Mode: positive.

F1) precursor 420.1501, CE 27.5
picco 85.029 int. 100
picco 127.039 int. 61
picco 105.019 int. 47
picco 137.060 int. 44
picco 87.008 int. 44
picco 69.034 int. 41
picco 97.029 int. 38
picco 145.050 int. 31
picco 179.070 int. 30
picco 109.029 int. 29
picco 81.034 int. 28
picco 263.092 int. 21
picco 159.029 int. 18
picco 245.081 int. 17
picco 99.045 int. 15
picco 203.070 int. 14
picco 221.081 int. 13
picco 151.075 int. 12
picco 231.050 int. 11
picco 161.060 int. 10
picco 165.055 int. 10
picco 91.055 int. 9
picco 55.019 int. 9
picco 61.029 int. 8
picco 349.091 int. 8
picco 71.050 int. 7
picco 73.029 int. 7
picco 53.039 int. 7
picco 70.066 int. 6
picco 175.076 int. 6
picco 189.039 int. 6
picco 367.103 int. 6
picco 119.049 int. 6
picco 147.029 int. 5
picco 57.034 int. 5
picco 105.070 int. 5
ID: The ion is C17H26NO11+.
Peak assignments: 367.103 C17H19O9+ loss of 2 H2O + NH3; 349.091 C17H17O8+ loss of H9NO3; 263.092 C14H15O5+ loss of C3H11NO6; 245.081 C14H13O4+ loss of C3H13NO7; 231.050 C9H11O7+ loss of C8H15NO4; 221.081 C12H13O4+ loss of C5H13NO7; 203.070 C12H11O3+; 189.039 C7H9O6+; 179.070 C10H11O3+; 175.076 C11H11O2+; 165.055 C9H9O3+; 161.060 C10H9O2+; 159.029 C6H7O5+; 151.075 C9H11O2+; 147.029 C5H7O5+; 145.050 C6H9O4+; 137.060 C8H9O2+; 127.039 C6H7O3+; 119.049 C8H7O+; 109.029 C6H5O2+; 105.070 C8H9+; 105.019 C3H5O4+; 99.045 C5H7O2+; 97.029 C5H5O2+; 91.055 C7H7+; 87.008 C3H3O3+; 85.029 C4H5O2+; 81.034 C5H5O+; 73.029 C3H5O2+; 71.050 C4H7O+; 69.034 C4H5O+; 61.029 C2H5O2+; 57.034 C3H5O+; 55.019 C3H3O+; 53.039 C4H5+

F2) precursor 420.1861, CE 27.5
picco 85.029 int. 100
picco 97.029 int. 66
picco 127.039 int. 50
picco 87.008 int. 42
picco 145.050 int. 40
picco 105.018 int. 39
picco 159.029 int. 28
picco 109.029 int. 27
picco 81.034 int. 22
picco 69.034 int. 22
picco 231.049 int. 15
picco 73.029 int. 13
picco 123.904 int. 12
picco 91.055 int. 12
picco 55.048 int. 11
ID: Likely formula C18H26O10 ([M+NH4]+, ion C18H30NO10+).
Peak assignments: 231.049 C9H11O7+ loss of C9H19NO3; 159.029 C6H7O5+; 145.050 C6H9O4+; 127.039 C6H7O3+; 109.029 C6H5O2+; 105.018 C3H5O4+; 97.029 C5H5O2+; 91.055 C7H7+; 87.008 C3H3O3+; 85.029 C4H5O2+; 81.034 C5H5O+; 73.029 C3H5O2+; 69.034 C4H5O+

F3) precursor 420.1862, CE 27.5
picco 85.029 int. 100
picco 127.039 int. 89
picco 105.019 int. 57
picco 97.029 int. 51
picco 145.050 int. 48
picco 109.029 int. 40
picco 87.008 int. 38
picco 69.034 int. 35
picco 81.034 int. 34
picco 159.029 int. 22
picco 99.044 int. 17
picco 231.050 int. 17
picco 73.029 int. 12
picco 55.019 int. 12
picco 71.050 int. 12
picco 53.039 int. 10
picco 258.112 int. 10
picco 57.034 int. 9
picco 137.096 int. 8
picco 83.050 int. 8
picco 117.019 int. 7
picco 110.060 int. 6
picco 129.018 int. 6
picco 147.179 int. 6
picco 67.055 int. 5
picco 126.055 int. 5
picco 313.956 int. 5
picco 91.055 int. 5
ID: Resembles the [M+NH4]+ spectrum of a known compound (Cc1cc(OC2OC(COC(=O)CC(=O)O)C(O)C(O)C2O)c(C(C)C)cc1O, m/z 432.1864); the precursor differs by -C. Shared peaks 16, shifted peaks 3. Formula C18H26O10, [M+NH4]+. The scaffold is a hypothesis. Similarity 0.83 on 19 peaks.
Peak assignments: 231.050 C9H11O7+ loss of C9H19NO3; 159.029 C6H7O5+; 145.050 C6H9O4+; 137.096 C9H13O+; 129.018 C5H5O4+; 127.039 C6H7O3+; 126.055 C6H8NO2+; 117.019 C4H5O4+; 109.029 C6H5O2+; 105.019 C3H5O4+; 99.044 C5H7O2+; 97.029 C5H5O2+; 87.008 C3H3O3+; 85.029 C4H5O2+; 81.034 C5H5O+; 73.029 C3H5O2+; 71.050 C4H7O+; 69.034 C4H5O+; 57.034 C3H5O+; 55.019 C3H3O+; 53.039 C4H5+

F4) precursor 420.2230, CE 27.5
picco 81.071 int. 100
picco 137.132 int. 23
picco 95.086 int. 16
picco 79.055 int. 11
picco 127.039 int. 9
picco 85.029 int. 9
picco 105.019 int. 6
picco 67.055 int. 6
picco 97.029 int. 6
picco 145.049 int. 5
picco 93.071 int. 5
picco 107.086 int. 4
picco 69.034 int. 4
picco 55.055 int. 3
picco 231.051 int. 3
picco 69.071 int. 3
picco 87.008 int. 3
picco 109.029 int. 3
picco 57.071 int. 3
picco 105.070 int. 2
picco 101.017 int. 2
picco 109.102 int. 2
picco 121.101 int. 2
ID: Likely formula C19H30O9 ([M+NH4]+, ion C19H34NO9+).
Peak assignments: 145.049 C6H9O4+; 137.132 C10H17+; 127.039 C6H7O3+; 107.086 C8H11+; 105.019 C3H5O4+; 97.029 C5H5O2+; 95.086 C7H11+; 93.071 C7H9+; 85.029 C4H5O2+; 81.071 C6H9+; 79.055 C6H7+; 69.034 C4H5O+; 67.055 C5H7+
Structure candidates for C19H30O9 [M+NH4]+, most likely first: C=CC(C)(CCC=C(C)C)OC1OC(COC(=O)CC(=O)O)C(O)C(O)C1O 44%; CC(C)=CCCC(C)=CCOC1OC(COC(=O)CC(=O)O)C(O)C(O)C1O 33%; not listed 23%

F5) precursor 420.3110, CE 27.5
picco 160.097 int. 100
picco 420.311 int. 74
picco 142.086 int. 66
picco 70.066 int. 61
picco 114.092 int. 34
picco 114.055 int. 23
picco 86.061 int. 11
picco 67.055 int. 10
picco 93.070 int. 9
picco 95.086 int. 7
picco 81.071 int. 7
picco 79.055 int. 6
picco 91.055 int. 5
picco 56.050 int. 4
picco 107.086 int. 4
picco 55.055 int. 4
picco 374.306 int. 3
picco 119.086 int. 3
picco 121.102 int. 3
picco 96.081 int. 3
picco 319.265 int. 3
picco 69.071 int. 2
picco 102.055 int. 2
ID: Likely formula C25H41NO4 ([M+H]+, ion C25H42NO4+). Likely class: Carboxylic acids and derivatives.
Peak assignments: 420.311 C25H42NO4+ precursor; 160.097 C7H14NO3+; 142.086 C7H12NO2+; 114.092 C6H12NO+; 114.055 C5H8NO2+; 107.086 C8H11+; 95.086 C7H11+; 93.070 C7H9+; 91.055 C7H7+; 86.061 C4H8NO+; 81.071 C6H9+; 79.055 C6H7+; 70.066 C4H8N+; 67.055 C5H7+; 56.050 C3H6N+

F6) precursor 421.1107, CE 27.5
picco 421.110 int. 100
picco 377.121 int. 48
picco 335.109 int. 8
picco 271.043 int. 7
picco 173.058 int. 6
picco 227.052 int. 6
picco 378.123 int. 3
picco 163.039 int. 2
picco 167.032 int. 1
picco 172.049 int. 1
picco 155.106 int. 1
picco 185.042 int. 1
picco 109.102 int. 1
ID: Likely formula C18H22O10 ([M+Na]+, ion C18H22NaO10+).
Peak assignments: 421.110 C18H22NaO10+ precursor; 377.121 C17H22NaO8+ loss of CO2; 335.109 C15H20NaO7+ loss of C3H2O3; 271.043 C9H12NaO8+ loss of C9H10O2; 227.052 C8H12NaO6+ loss of C10H10O4; 173.058 C9H10NaO2+

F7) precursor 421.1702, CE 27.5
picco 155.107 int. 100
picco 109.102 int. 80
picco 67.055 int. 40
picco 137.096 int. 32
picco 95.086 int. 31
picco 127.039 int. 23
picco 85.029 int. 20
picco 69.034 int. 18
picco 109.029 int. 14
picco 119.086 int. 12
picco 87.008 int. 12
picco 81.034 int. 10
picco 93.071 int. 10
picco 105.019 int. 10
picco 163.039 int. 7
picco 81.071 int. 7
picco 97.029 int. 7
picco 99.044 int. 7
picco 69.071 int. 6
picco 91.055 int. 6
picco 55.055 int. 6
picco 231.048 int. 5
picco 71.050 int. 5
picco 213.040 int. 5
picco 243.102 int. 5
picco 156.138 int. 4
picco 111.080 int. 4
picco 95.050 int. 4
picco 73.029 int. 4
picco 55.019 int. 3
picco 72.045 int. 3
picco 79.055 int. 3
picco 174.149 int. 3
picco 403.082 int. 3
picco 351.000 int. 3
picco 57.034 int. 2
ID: Likely formula C18H28O11 ([M+H]+, ion C18H29O11+).
Peak assignments: 243.102 C15H15O3+ loss of C3H14O8; 213.040 C9H9O6+; 163.039 C9H7O3+; 155.107 C9H15O2+; 137.096 C9H13O+; 127.039 C6H7O3+; 119.086 C9H11+; 111.080 C7H11O+; 109.102 C8H13+; 109.029 C6H5O2+; 105.019 C3H5O4+; 99.044 C5H7O2+; 97.029 C5H5O2+; 95.086 C7H11+; 93.071 C7H9+; 91.055 C7H7+; 87.008 C3H3O3+; 85.029 C4H5O2+; 81.071 C6H9+; 81.034 C5H5O+; 71.050 C4H7O+; 69.071 C5H9+; 69.034 C4H5O+; 67.055 C5H7+; 55.055 C4H7+

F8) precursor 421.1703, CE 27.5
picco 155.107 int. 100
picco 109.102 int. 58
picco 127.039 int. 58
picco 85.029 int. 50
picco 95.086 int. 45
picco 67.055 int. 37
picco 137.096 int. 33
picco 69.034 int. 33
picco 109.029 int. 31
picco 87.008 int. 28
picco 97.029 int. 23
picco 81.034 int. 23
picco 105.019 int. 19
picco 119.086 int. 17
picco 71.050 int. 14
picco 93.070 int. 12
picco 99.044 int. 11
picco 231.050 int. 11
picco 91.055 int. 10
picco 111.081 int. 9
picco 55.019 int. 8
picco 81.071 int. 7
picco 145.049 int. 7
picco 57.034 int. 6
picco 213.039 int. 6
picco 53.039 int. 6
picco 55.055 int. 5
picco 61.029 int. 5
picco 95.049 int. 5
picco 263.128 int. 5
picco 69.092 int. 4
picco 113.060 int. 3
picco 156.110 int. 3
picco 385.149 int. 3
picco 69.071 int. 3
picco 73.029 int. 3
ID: Likely formula C18H28O11 ([M+H]+, ion C18H29O11+).
Peak assignments: 263.128 C15H19O4+ loss of C3H10O7; 231.050 C9H11O7+ loss of C9H18O4; 213.039 C9H9O6+; 155.107 C9H15O2+; 145.049 C6H9O4+; 137.096 C9H13O+; 127.039 C6H7O3+; 119.086 C9H11+; 111.081 C7H11O+; 109.102 C8H13+; 109.029 C6H5O2+; 105.019 C3H5O4+; 99.044 C5H7O2+; 97.029 C5H5O2+; 95.086 C7H11+; 95.049 C6H7O+; 93.070 C7H9+; 91.055 C7H7+; 87.008 C3H3O3+; 85.029 C4H5O2+; 81.071 C6H9+; 81.034 C5H5O+; 71.050 C4H7O+; 69.034 C4H5O+; 67.055 C5H7+; 61.029 C2H5O2+; 57.034 C3H5O+; 55.055 C4H7+; 55.019 C3H3O+; 53.039 C4H5+

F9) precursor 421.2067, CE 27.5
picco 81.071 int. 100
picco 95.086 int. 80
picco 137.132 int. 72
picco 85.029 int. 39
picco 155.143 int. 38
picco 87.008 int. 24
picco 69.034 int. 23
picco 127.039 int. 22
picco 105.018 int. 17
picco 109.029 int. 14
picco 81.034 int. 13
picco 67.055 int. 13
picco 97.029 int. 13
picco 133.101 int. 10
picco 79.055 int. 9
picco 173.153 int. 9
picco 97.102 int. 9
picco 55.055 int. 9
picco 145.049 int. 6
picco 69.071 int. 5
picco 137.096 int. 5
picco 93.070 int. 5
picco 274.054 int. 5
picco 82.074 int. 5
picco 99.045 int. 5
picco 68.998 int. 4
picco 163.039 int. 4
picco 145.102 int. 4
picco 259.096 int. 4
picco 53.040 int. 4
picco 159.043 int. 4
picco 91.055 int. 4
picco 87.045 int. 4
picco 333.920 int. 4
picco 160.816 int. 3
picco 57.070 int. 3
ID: Likely formula C19H32O10 ([M+H]+, ion C19H33O10+).
Peak assignments: 173.153 C10H21O2+; 163.039 C9H7O3+; 159.043 C10H7O2+; 155.143 C10H19O+; 145.102 C11H13+; 145.049 C6H9O4+; 137.132 C10H17+; 137.096 C9H13O+; 133.101 C10H13+; 127.039 C6H7O3+; 109.029 C6H5O2+; 105.018 C3H5O4+; 99.045 C5H7O2+; 97.102 C7H13+; 97.029 C5H5O2+; 95.086 C7H11+; 93.070 C7H9+; 87.008 C3H3O3+; 85.029 C4H5O2+; 81.071 C6H9+; 81.034 C5H5O+; 79.055 C6H7+; 69.071 C5H9+; 69.034 C4H5O+; 68.998 C3HO2+; 67.055 C5H7+; 55.055 C4H7+; 53.040 C4H5+

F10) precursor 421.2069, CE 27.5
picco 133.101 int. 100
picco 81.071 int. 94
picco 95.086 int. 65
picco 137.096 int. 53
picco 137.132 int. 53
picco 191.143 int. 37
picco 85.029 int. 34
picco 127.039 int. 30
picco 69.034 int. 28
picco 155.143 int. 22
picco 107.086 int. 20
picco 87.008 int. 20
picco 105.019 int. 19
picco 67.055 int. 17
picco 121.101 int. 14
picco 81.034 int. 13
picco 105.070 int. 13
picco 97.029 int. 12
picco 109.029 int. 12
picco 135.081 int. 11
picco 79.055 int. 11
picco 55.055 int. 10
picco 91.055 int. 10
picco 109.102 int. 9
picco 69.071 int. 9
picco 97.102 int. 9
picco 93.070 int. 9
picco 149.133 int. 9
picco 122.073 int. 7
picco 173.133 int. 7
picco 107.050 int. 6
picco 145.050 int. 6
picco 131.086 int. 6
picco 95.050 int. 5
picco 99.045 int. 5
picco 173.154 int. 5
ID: Likely formula C19H32O10 ([M+H]+, ion C19H33O10+).
Peak assignments: 191.143 C13H19O+; 173.154 C10H21O2+; 173.133 C13H17+; 155.143 C10H19O+; 149.133 C11H17+; 145.050 C6H9O4+; 137.132 C10H17+; 137.096 C9H13O+; 135.081 C9H11O+; 133.101 C10H13+; 131.086 C10H11+; 127.039 C6H7O3+; 121.101 C9H13+; 109.102 C8H13+; 109.029 C6H5O2+; 107.086 C8H11+; 107.050 C7H7O+; 105.070 C8H9+; 105.019 C3H5O4+; 99.045 C5H7O2+; 97.102 C7H13+; 97.029 C5H5O2+; 95.086 C7H11+; 95.050 C6H7O+; 93.070 C7H9+; 91.055 C7H7+; 87.008 C3H3O3+; 85.029 C4H5O2+; 81.071 C6H9+; 81.034 C5H5O+; 79.055 C6H7+; 69.071 C5H9+; 69.034 C4H5O+; 67.055 C5H7+; 55.055 C4H7+

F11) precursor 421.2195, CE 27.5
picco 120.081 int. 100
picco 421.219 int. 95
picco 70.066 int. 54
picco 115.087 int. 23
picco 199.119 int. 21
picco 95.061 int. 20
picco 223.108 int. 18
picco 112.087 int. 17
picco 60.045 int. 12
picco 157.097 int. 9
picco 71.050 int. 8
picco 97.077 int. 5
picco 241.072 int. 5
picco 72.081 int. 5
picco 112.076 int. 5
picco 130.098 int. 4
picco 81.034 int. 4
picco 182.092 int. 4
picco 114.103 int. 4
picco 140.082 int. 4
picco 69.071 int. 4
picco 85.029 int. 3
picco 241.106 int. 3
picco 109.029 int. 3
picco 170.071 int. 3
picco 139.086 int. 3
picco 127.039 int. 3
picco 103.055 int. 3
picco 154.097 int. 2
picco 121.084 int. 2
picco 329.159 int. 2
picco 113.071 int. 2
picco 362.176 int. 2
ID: Likely formula C19H28N6O5 ([M+H]+, ion C19H29N6O5+).
Peak assignments: 421.219 C19H29N6O5+ precursor; 223.108 C11H15N2O3+ loss of C8H14N4O2; 199.119 C8H15N4O2+; 157.097 C7H13N2O2+; 140.082 C6H10N3O+; 130.098 C5H12N3O+; 120.081 C8H10N+; 115.087 C5H11N2O+; 114.103 C5H12N3+; 112.087 C5H10N3+; 112.076 C6H10NO+; 97.077 C5H9N2+; 95.061 C5H7N2+; 81.034 C5H5O+; 72.081 C4H10N+; 71.050 C4H7O+; 70.066 C4H8N+; 60.045 C2H6NO+
Structure candidates for C19H28N6O5 [M+H]+, most likely first: CC(=O)NC(CCCN=C(N)N)C(=O)NC(Cc1ccccc1)C(=O)NCC(=O)O (in silico) 16%; not listed 84%

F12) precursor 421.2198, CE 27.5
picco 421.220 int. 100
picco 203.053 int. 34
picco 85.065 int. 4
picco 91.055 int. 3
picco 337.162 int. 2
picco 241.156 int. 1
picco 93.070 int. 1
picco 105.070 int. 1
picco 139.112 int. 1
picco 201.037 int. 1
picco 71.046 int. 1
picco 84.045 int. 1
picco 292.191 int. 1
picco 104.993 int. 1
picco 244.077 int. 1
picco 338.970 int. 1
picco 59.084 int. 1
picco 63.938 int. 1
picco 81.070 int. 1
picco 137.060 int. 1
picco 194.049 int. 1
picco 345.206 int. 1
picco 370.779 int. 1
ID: Likely formula C21H34O7 ([M+Na]+, ion C21H34NaO7+).
Peak assignments: 421.220 C21H34NaO7+ precursor; 337.162 C16H26NaO6+ loss of C5H8O; 241.156 C15H22NaO+ loss of C6H12O6; 203.053 C6H12NaO6+; 105.070 C8H9+; 93.070 C7H9+; 91.055 C7H7+; 85.065 C5H9O+
Structure candidates for C21H34O7 [M+Na]+, most likely first: CC1=CC2C(CC1OC1OC(CO)C(O)C(O)C1O)C(C)CC(=O)C2C(C)C 9%; C=CC(C)(CCC=C(C)CC(=O)C=C(C)C)OC1OC(CO)C(O)C(O)C1O 4%; not listed 87%

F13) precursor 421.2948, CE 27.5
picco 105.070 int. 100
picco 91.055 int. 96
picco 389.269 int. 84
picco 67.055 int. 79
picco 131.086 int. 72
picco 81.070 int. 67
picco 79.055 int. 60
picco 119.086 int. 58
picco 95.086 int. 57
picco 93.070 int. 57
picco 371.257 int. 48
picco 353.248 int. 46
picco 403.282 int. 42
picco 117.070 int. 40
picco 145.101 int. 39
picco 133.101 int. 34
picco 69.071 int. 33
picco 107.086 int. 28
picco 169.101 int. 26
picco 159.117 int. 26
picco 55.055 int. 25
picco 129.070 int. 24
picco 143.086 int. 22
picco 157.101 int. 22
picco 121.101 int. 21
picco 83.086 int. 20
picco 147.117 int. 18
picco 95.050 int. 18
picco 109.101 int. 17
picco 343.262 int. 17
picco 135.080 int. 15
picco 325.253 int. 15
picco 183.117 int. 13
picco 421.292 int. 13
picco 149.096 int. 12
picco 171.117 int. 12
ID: The ion is C25H41O5+.
Peak assignments: 421.292 C25H41O5+ precursor; 389.269 C24H37O4+ loss of CH4O; 353.248 C24H33O2+ loss of CH8O3; 325.253 C23H33O+ loss of C2H8O4; 183.117 C14H15+; 171.117 C13H15+; 169.101 C13H13+; 159.117 C12H15+; 157.101 C12H13+; 149.096 C10H13O+; 147.117 C11H15+; 145.101 C11H13+; 143.086 C11H11+; 135.080 C9H11O+; 133.101 C10H13+; 131.086 C10H11+; 129.070 C10H9+; 121.101 C9H13+; 119.086 C9H11+; 117.070 C9H9+; 109.101 C8H13+; 107.086 C8H11+; 105.070 C8H9+; 95.086 C7H11+; 95.050 C6H7O+; 93.070 C7H9+; 91.055 C7H7+; 83.086 C6H11+; 81.070 C6H9+; 79.055 C6H7+; 69.071 C5H9+; 67.055 C5H7+; 55.055 C4H7+

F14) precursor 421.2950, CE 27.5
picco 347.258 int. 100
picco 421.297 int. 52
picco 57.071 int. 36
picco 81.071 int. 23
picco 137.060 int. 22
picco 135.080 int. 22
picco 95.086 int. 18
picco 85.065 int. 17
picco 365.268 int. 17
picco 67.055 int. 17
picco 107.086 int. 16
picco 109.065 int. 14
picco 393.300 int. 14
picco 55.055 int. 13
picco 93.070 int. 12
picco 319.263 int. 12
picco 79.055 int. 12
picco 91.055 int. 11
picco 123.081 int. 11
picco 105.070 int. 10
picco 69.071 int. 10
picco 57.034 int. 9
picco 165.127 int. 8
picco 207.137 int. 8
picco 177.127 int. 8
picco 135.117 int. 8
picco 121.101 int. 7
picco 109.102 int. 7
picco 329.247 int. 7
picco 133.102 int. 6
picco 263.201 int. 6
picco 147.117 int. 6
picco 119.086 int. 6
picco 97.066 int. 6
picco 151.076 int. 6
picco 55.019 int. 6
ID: The ion is C25H41O5+.
Peak assignments: 421.297 C25H41O5+ precursor; 393.300 C24H41O4+ loss of CO; 365.268 C22H37O4+ loss of C3H4O; 347.258 C22H35O3+ loss of C3H6O2; 329.247 C22H33O2+ loss of C3H8O3; 319.263 C21H35O2+ loss of C4H6O3; 263.201 C17H27O2+ loss of C8H14O3; 207.137 C13H19O2+; 177.127 C12H17O+; 165.127 C11H17O+; 151.076 C9H11O2+; 147.117 C11H15+; 137.060 C8H9O2+; 135.117 C10H15+; 135.080 C9H11O+; 133.102 C10H13+; 123.081 C8H11O+; 121.101 C9H13+; 119.086 C9H11+; 109.102 C8H13+; 109.065 C7H9O+; 107.086 C8H11+; 105.070 C8H9+; 97.066 C6H9O+; 95.086 C7H11+; 93.070 C7H9+; 91.055 C7H7+; 85.065 C5H9O+; 81.071 C6H9+; 79.055 C6H7+; 69.071 C5H9+; 67.055 C5H7+; 57.071 C4H9+; 57.034 C3H5O+; 55.055 C4H7+; 55.019 C3H3O+

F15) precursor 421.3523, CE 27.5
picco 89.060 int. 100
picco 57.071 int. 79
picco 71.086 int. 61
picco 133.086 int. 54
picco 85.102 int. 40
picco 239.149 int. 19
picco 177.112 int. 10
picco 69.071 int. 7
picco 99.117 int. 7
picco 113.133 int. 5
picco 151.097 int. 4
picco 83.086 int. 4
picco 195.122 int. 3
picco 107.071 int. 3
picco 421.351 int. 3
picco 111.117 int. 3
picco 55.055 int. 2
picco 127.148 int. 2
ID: Likely formula C23H48O6 ([M+H]+, ion C23H49O6+). Likely class: Organooxygen compounds.
Peak assignments: 421.351 C23H49O6+ precursor; 239.149 C10H23O6+ loss of C13H26; 151.097 C6H15O4+; 113.133 C8H17+; 99.117 C7H15+; 85.102 C6H13+; 71.086 C5H11+; 69.071 C5H9+; 57.071 C4H9+
Structure candidates for C23H48O6 [M+H]+, most likely first: 2-[2-[2-[2-(2-tridecoxyethoxy)ethoxy]ethoxy]ethoxy]ethanol, CCCCCCCCCCCCCOCCOCCOCCOCCOCCO 48%; not listed 52%

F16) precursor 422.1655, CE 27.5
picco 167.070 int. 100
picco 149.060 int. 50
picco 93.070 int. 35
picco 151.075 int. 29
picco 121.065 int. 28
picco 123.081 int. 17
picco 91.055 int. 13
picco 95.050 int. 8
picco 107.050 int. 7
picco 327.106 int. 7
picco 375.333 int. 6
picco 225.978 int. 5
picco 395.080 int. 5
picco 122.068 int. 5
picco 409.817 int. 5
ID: Likely formula C17H24O11 ([M+NH4]+, ion C17H28NO11+). Likely class: Prenol lipids.
Peak assignments: 167.070 C9H11O3+; 151.075 C9H11O2+; 149.060 C9H9O2+; 123.081 C8H11O+; 121.065 C8H9O+; 107.050 C7H7O+; 95.050 C6H7O+; 93.070 C7H9+; 91.055 C7H7+
Structure candidates for C17H24O11 [M+NH4]+, most likely first: CC(=O)OC1(C)CC(O)C2(O)C=COC(OC3OC(CO)C(O)C(O)C3=O)C12 (in silico) 20%; not listed 80%

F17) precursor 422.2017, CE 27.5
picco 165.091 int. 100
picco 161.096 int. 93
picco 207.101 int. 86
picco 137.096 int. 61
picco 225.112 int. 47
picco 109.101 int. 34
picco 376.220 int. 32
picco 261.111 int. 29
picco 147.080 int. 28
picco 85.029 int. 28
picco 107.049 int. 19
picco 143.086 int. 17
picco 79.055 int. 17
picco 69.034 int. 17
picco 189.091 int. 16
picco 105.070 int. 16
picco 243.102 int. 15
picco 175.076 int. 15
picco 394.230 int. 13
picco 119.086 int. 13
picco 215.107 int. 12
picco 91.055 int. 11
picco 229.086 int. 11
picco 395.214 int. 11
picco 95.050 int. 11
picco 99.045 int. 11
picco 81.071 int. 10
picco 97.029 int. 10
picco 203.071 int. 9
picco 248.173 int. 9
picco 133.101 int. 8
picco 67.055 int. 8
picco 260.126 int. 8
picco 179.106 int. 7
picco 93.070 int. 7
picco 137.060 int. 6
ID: Likely formula C18H28O10 ([M+NH4]+, ion C18H32NO10+).
Peak assignments: 243.102 C15H15O3+ loss of C3H17NO7; 229.086 C14H13O3+ loss of C4H19NO7; 225.112 C12H17O4+ loss of C6H15NO6; 215.107 C14H15O2+; 207.101 C12H15O3+; 203.071 C12H11O3+; 189.091 C12H13O2+; 179.106 C11H15O2+; 175.076 C11H11O2+; 165.091 C10H13O2+; 161.096 C11H13O+; 147.080 C10H11O+; 143.086 C11H11+; 137.096 C9H13O+; 137.060 C8H9O2+; 133.101 C10H13+; 119.086 C9H11+; 109.101 C8H13+; 107.049 C7H7O+; 105.070 C8H9+; 99.045 C5H7O2+; 97.029 C5H5O2+; 95.050 C6H7O+; 93.070 C7H9+; 91.055 C7H7+; 85.029 C4H5O2+; 81.071 C6H9+; 79.055 C6H7+; 69.034 C4H5O+; 67.055 C5H7+
Structure candidates for C18H28O10 [M+NH4]+, most likely first: CC(=CC=CCC(C)C(O)CC(=O)O)C(=O)OC1OC(CO)C(O)C(O)C1O 6%; CC(=CC=CCC(C)C(CC(=O)O)OC1OC(CO)C(O)C(O)C1O)C(=O)O 4%; not listed 90%

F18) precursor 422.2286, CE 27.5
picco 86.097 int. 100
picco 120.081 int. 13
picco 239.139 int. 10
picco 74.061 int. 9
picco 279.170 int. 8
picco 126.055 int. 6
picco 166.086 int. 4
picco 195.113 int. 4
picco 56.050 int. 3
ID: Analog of 2-[(2R)-2-[(2R)-2-formamido-4-(methylsulfanyl)butanamido]-4-methylpentanamido]-3-phenylpropanoic acid (CSCCC(NC=O)C(=O)NC(CC(C)C)C(=O)NC(Cc1ccccc1)C(=O)O); mass difference -15.9772, +O -S. (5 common, 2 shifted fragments) That gives C21H31N3O6 ([M+H]+). The formula is firmer than the structure. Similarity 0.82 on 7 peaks.
Peak assignments: 279.170 C15H23N2O3+ loss of C6H9NO3; 239.139 C12H19N2O3+ loss of C9H13NO3; 166.086 C9H12NO2+; 120.081 C8H10N+; 86.097 C5H12N+; 56.050 C3H6N+

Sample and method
Species named by the depositors: Leonurus japonicus
Instrument: Q Exactive
Project: Reference metabolome of Leonurus japonicus, several tissues, redundant spectra removed
